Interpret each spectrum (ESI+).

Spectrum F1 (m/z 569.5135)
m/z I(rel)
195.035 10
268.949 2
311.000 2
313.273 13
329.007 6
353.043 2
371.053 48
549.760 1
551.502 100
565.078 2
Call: Best ion formula, uncertain: C35H69O5+. Retention 7.9 min.
Peaks:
  m/z 313.273 C19H37O3+
  m/z 551.502 C35H67O4+ (H2O lost)

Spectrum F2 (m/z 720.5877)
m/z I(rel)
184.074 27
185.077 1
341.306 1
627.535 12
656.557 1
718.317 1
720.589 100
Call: ether phosphatidylcholine; PC O-32:0; C40H82NO7P; [M+H]+. Retention 7.0 min.

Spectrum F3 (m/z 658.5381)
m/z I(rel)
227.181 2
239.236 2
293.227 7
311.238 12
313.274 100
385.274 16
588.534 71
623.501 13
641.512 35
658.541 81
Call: Composition C41H72NO5+; not identified further. Confidence 1.00. Retention 7.4 min.
Peaks:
  m/z 293.227 C22H29+
  m/z 311.238 C22H31O+
  m/z 313.274 C19H37O3+
  m/z 385.274 C25H37O3+
  m/z 588.534 C38H70NO3+ (C3H2O2 lost)
  m/z 623.501 C41H67O4+ (H2O + NH3 lost)
  m/z 641.512 C41H69O5+ (NH3 lost)
  m/z 658.541 C41H72NO5+ (precursor)

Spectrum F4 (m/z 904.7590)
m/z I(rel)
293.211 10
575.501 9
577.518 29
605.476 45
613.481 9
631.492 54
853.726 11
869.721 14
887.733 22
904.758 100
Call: Best ion formula, uncertain: C55H102NO8+. Retention 8.9 min.
Peaks:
  m/z 293.211 C18H29O3+
  m/z 575.501 C37H67O4+
  m/z 577.518 C37H69O4+
  m/z 605.476 C37H65O6+
  m/z 631.492 C39H67O6+
  m/z 869.721 C55H97O7+ (H2O + NH3 lost)
  m/z 887.733 C55H99O8+ (NH3 lost)
  m/z 904.758 C55H102NO8+ (precursor)

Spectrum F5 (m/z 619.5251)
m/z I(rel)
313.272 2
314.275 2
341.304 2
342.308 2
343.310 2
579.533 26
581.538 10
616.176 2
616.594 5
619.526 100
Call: Best ion formula, uncertain: C37H72NaO5+. Retention 8.4 min.
Peaks:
  m/z 313.272 C19H37O3+
  m/z 341.304 C21H41O3+
  m/z 619.526 C37H72NaO5+ (precursor)

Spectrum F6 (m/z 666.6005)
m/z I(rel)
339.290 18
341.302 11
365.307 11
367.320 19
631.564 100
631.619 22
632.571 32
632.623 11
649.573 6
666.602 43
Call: Likely formula C41H76O5 ([M+NH4]+, ion C41H80NO5+). Likely class: Glycerolipids. Confidence 0.96. Retention 8.5 min.
Peaks:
  m/z 339.290 C21H39O3+
  m/z 367.320 C23H43O3+
  m/z 631.564 C41H75O4+ (H2O + NH3 lost)
  m/z 632.571 C41H76O4+•
  m/z 666.602 C41H80NO5+ (precursor)

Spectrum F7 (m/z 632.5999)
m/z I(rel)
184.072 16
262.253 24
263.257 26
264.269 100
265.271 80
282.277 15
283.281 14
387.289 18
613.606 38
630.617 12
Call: Lipid: Cer 18:1;O2/23:2 (C41H77NO3, [M+H]+). Retention 8.5 min.
Peaks:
  m/z 262.253 C18H32N+
  m/z 264.269 C18H34N+

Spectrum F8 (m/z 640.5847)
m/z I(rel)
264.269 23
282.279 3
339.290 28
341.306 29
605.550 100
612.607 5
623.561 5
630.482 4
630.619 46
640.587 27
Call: Composition C39H78NO5+; not identified further. Confidence 1.00. Retention 8.5 min.
Peaks:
  m/z 264.269 C18H34N+
  m/z 339.290 C21H39O3+
  m/z 341.306 C21H41O3+
  m/z 605.550 C39H73O4+ (H2O + NH3 lost)
  m/z 623.561 C39H75O5+ (NH3 lost)
  m/z 640.587 C39H78NO5+ (precursor)

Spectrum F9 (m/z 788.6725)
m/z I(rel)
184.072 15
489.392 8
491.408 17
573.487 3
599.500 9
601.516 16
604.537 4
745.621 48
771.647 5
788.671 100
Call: Precursor ion composition C49H90NO6+; no structure assigned. Retention 9.4 min.
Peaks:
  m/z 489.392 C31H53O4+
  m/z 491.408 C31H55O4+
  m/z 573.487 C37H65O4+
  m/z 599.500 C39H67O4+
  m/z 745.621 C46H83NO6+•
  m/z 771.647 C49H87O6+ (NH3 lost)
  m/z 788.671 C49H90NO6+ (precursor)

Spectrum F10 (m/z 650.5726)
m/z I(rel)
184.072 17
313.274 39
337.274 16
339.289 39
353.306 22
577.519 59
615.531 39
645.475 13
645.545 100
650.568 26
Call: diacylglycerol; DG 37:3; C40H72O5; [M+NH4]+. Retention 7.9 min.
Peaks:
  m/z 313.274 C19H37O3+
  m/z 337.274 C21H37O3+
  m/z 339.289 C21H39O3+
  m/z 353.306 C22H41O3+
  m/z 577.519 C37H69O4+ (C3H7NO lost)
  m/z 650.568 C40H76NO5+ (precursor)

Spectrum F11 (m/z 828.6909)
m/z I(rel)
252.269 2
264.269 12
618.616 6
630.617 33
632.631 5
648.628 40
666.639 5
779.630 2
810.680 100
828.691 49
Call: Composition C48H94NO9+; not identified further. Likely class: Sphingolipids. Confidence 1.00. Retention 8.2 min.
Peaks:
  m/z 264.269 C18H34N+
  m/z 618.616 C41H80NO2+
  m/z 630.617 C42H80NO2+
  m/z 632.631 C42H82NO2+
  m/z 648.628 C42H82NO3+
  m/z 666.639 C42H84NO4+
  m/z 810.680 C48H92NO8+ (H2O lost)
  m/z 828.691 C48H94NO9+ (precursor)

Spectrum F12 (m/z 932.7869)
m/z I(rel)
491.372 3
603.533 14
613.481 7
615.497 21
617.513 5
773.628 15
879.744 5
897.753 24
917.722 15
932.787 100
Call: Tentative: TG 54:4;O2 (C57H102O8, [M+NH4]+). Only the total of carbons and double bonds is known. Retention 8.8 min.
Peaks:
  m/z 491.372 C30H51O5+
  m/z 603.533 C39H71O4+
  m/z 879.744 C57H99O6+ (2 H2O + NH3 lost)
  m/z 897.753 C57H101O7+ (H2O + NH3 lost)
  m/z 932.787 C57H106NO8+ (precursor)

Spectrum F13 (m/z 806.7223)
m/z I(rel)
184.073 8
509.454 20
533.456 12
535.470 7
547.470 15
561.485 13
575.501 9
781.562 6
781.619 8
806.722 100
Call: Level 4: C50H96NO6+. Retention 10.0 min.
Peaks:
  m/z 509.454 C32H61O4+
  m/z 533.456 C34H61O4+
  m/z 535.470 C34H63O4+
  m/z 547.470 C35H63O4+
  m/z 561.485 C36H65O4+
  m/z 575.501 C37H67O4+
  m/z 806.722 C50H96NO6+ (precursor)

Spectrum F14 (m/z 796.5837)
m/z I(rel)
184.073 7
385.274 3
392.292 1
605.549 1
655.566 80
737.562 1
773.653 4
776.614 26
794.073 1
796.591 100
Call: Composition C45H83NO8P+; not identified further. Confidence 0.99. Retention 7.4 min.
Peaks:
  m/z 655.566 C43H75O4+
  m/z 796.591 C45H83NO8P+ (precursor)

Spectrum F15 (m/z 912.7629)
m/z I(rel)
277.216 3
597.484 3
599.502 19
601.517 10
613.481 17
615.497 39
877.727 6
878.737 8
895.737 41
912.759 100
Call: Tentative: TG 54:6;O (C57H98O7, [M+NH4]+). Retention 9.3 min.
Peaks:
  m/z 277.216 C18H29O2+
  m/z 601.517 C39H69O4+
  m/z 613.481 C39H65O5+
  m/z 615.497 C39H67O5+
  m/z 895.737 C57H99O7+ (NH3 lost)
  m/z 912.759 C57H102NO7+ (precursor)

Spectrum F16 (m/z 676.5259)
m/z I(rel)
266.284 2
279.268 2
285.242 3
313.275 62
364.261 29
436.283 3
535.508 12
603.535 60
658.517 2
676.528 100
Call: Likely formula C37H74NO7P ([M+H]+, ion C37H75NO7P+). Confidence 0.99. Retention 7.0 min.
Peaks:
  m/z 285.242 C17H33O3+
  m/z 313.275 C19H37O3+
  m/z 364.261 C18H39NO4P+
  m/z 436.283 C21H43NO6P+
  m/z 535.508 C35H67O3+
  m/z 676.528 C37H75NO7P+ (precursor)

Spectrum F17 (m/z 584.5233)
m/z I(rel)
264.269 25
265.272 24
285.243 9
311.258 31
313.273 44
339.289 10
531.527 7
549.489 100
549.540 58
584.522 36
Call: Composition C35H70NO5+; not identified further. Confidence 1.00. Retention 7.5 min.
Peaks:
  m/z 264.269 C18H34N+
  m/z 285.243 C17H33O3+
  m/z 311.258 C19H35O3+
  m/z 313.273 C19H37O3+
  m/z 339.289 C21H39O3+
  m/z 549.489 C35H65O4+ (H2O + NH3 lost)
  m/z 584.522 C35H70NO5+ (precursor)

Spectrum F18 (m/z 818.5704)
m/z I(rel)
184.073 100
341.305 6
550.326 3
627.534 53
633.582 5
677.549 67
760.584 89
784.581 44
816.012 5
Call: Composition C47H81NO8P+; not identified further. Confidence 0.92. Retention 7.0 min.
Peaks:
  m/z 341.305 C21H41O3+
  m/z 627.534 C41H71O4+
  m/z 633.582 C41H77O4+
  m/z 677.549 C45H73O4+

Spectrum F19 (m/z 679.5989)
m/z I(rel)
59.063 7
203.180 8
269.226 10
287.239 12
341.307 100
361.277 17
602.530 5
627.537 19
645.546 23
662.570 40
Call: Best ion formula, uncertain: C41H79N2O5+. Another ion of the same compound would help confirm this. Confidence 0.76. Retention 8.1 min.
Peaks:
  m/z 203.180 C15H23+
  m/z 269.226 C20H29+
  m/z 287.239 C20H31O+
  m/z 341.307 C21H41O3+
  m/z 361.277 C26H35N+•
  m/z 662.570 C41H76NO5+ (NH3 lost)

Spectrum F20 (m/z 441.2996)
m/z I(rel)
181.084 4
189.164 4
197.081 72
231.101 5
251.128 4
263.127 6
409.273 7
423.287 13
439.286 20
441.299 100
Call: Best ion formula, uncertain: C28H41O4+. Confidence 0.53. Retention 9.5 min.
Peaks:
  m/z 189.164 C14H21+
  m/z 197.081 C10H13O4+
  m/z 231.101 C14H15O3+
  m/z 251.128 C14H19O4+
  m/z 263.127 C15H19O4+
  m/z 409.273 C27H37O3+ (CH4O lost)
  m/z 423.287 C28H39O3+ (H2O lost)
  m/z 441.299 C28H41O4+ (precursor)

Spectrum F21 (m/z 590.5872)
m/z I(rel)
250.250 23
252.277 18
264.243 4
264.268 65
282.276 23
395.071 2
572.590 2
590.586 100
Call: Level 4: C39H76NO2+. Retention 8.2 min.
Peaks:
  m/z 264.268 C18H34N+
  m/z 590.586 C39H76NO2+ (precursor)

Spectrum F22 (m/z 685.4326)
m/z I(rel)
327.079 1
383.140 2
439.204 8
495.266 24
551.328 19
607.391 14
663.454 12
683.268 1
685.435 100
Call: Formula C42H63O4P, ion [M+Na]+. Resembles Tris(2,4-di-tert-butylphenyl)phosphate (CC(C)(C)c1ccc(OP(=O)(Oc2ccc(C(C)(C)C)cc2C(C)(C)C)Oc2ccc(C(C)(C)C)cc2C(C)(C)C)c(C(C)(C)C)c1) but not peak for peak; possibly an isomer. Retention 7.6 min.
Peaks:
  m/z 439.204 C26H32O4P+
  m/z 685.435 C42H63NaO4P+ (precursor)

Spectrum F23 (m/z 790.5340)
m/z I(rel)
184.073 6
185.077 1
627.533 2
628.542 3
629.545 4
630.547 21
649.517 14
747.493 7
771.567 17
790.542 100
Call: Composition C45H77NO8P+; not identified further. Confidence 1.00. Retention 7.0 min.
Peaks:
  m/z 627.533 C41H71O4+
  m/z 630.547 C40H72NO4+
  m/z 747.493 C43H72O8P+ (C2H5N lost)
  m/z 790.542 C45H77NO8P+ (precursor)

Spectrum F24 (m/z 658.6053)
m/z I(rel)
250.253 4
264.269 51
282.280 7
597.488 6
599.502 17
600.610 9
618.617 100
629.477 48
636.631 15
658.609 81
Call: Likely formula C41H81NO3 ([M+Na]+, ion C41H81NNaO3+). Confidence 0.93. Retention 8.7 min.
Peaks:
  m/z 264.269 C18H34N+
  m/z 282.280 C18H36NO+
  m/z 600.610 C41H78NO+ (H3NaO2 lost)
  m/z 658.609 C41H81NNaO3+ (precursor)

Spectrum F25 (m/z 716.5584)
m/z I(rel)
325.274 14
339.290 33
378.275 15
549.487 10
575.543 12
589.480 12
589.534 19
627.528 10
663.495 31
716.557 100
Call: Composition C40H79NO7P+; not identified further. Confidence 0.97. Retention 7.5 min.
Peaks:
  m/z 325.274 C20H37O3+
  m/z 339.290 C21H39O3+
  m/z 378.275 C19H41NO4P+
  m/z 549.487 C35H65O4+
  m/z 575.543 C38H71O3+
  m/z 589.534 C35H74O4P+
  m/z 716.557 C40H79NO7P+ (precursor)

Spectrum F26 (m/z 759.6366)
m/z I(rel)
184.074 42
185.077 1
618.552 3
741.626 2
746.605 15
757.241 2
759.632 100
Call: SM 38:1;O2, C43H87N2O6P, [M+H]+; sphingomyelin by its class-specific fragments. Retention 7.2 min.
Peaks:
  m/z 741.626 C43H86N2O5P+ (H2O lost)
  m/z 759.632 C43H88N2O6P+ (precursor)

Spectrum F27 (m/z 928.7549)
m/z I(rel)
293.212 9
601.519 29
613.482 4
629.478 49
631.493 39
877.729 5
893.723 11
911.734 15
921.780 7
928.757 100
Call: Likely formula C57H98O8 ([M+NH4]+, ion C57H102NO8+). Confidence 0.92. Retention 8.7 min.
Peaks:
  m/z 293.212 C18H29O3+
  m/z 601.519 C39H69O4+
  m/z 613.482 C39H65O5+
  m/z 629.478 C39H65O6+
  m/z 631.493 C39H67O6+
  m/z 893.723 C57H97O7+ (H2O + NH3 lost)
  m/z 911.734 C57H99O8+ (NH3 lost)
  m/z 928.757 C57H102NO8+ (precursor)

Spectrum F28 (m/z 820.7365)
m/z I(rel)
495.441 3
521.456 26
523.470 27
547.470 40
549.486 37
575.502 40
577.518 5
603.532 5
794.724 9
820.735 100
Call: Composition C51H98NO6+; not identified further. Confidence 1.00. Retention 10.0 min.
Peaks:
  m/z 495.441 C31H59O4+
  m/z 521.456 C33H61O4+
  m/z 523.470 C33H63O4+
  m/z 547.470 C35H63O4+
  m/z 549.486 C35H65O4+
  m/z 575.502 C37H67O4+
  m/z 577.518 C37H69O4+
  m/z 603.532 C39H71O4+
  m/z 794.724 C49H96NO6+ (C2H2 lost)
  m/z 820.735 C51H98NO6+ (precursor)

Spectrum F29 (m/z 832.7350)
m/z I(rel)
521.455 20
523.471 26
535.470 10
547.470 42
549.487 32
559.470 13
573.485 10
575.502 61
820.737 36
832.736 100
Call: Composition C52H98NO6+; not identified further. Confidence 1.00. Retention 10.0 min.
Peaks:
  m/z 521.455 C33H61O4+
  m/z 523.471 C33H63O4+
  m/z 535.470 C34H63O4+
  m/z 547.470 C35H63O4+
  m/z 549.487 C35H65O4+
  m/z 559.470 C36H63O4+
  m/z 573.485 C37H65O4+
  m/z 575.502 C37H67O4+
  m/z 832.736 C52H98NO6+ (precursor)

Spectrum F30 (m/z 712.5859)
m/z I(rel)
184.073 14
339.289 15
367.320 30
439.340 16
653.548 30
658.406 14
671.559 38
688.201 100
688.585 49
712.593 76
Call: Level 4: C45H78NO5+. Retention 8.0 min.
Peaks:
  m/z 339.289 C21H39O3+
  m/z 367.320 C23H43O3+
  m/z 439.340 C26H47O5+
  m/z 653.548 C43H73O4+ (C2H5NO lost)
  m/z 671.559 C43H75O5+ (C2H3N lost)
  m/z 712.593 C45H78NO5+ (precursor)

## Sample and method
Species: Rattus norvegicus
Preparation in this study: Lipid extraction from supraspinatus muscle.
Study design: Rats received bilateral rotator cuff tears of the supraspinatus muscle. Muscle lipidomes were profiled at 0, 10, 30 and 60 days after surgery to follow changes over time.
Material: supraspinatus muscle
Health: rotator cuff tear
Time: 0 days after surgery
Setting: left shoulder
Study: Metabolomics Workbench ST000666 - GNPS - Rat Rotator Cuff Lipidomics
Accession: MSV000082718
